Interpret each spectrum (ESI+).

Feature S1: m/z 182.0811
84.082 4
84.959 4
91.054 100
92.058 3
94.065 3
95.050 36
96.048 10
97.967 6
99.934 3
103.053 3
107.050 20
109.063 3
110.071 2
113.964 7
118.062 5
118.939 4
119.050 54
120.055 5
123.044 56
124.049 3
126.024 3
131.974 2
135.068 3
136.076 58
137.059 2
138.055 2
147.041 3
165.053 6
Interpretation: Tyrosine, C9H11NO3, [M+H]+, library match (level 2). SMILES NC(Cc1ccc(O)cc1)C(=O)O. Compound class: Carboxylic acids and derivatives. RT = 0.3 min.
Fragment ions: 91.054: C7H7+ benzyl/tropylium; 95.050: C6H7O+ (piece *c1ccc(O)cc1); 107.050: C7H7O+ hydroxybenzyl; 119.050: C8H7O+ loss of CH5NO2; 123.044: C7H7O2+ loss of C2H5NO; 136.076: C8H10NO+ tyrosine immonium; 137.059: C8H9O2+ loss of CH3NO

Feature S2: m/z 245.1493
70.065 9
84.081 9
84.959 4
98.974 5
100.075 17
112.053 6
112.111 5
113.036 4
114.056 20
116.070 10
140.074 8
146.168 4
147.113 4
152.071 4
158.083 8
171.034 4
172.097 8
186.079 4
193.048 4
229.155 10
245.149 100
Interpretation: Ion formula C11H21N2O4+; adduct and structure open. (p = 0.92). RT = 0.3 min.
Fragment ions: 70.065: C4H8N+; 84.081: C5H10N+; 100.075: C5H10NO+; 113.036: C4H5N2O2+; 114.056: C5H8NO2+; 116.070: C5H10NO2+; 147.113: C6H15N2O2+ loss of C5H6O2; 152.071: C8H10NO2+ loss of C3H11NO2; 158.083: C10H10N2+•; 172.097: C8H14NO3+ loss of C3H7NO; 245.149: C11H21N2O4+ (precursor)

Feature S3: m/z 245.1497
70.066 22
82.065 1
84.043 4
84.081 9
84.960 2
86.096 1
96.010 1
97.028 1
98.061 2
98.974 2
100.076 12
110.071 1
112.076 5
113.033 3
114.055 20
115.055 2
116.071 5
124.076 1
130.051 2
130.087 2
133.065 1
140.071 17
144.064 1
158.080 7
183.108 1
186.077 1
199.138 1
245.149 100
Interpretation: Likely formula C11H21N2O4 ([M]+, ion C11H21N2O4+). Class: Carboxylic acids and derivatives. (p = 0.90). RT = 0.4 min.
Structure candidates for C11H21N2O4 [M]+, most likely first: 0.18 C[N+](C)(C)C(CO)C(=O)N1CCCC1C(=O)O (in silico); 0.82 other
Fragment ions: 70.066: C4H8N+; 82.065: C5H8N+; 84.081: C5H10N+; 86.096: C5H12N+; 97.028: C5H5O2+; 98.061: C5H8NO+; 100.076: C5H10NO+; 112.076: C6H10NO+; 114.055: C5H8NO2+; 116.071: C5H10NO2+; 124.076: C7H10NO+; 130.087: C6H12NO2+; 133.065: C9H9O+; 140.071: C7H10NO2+; 186.077: C8H12NO4+ loss of C3H9N; 245.149: C11H21N2O4+ (precursor)

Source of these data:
Sample origin: Acinonyx jubatus
Instrument: maXis
Sample metadata: time: DAY 102; method: C18 positive ESI maXis; material: feces; health: healthy
Study: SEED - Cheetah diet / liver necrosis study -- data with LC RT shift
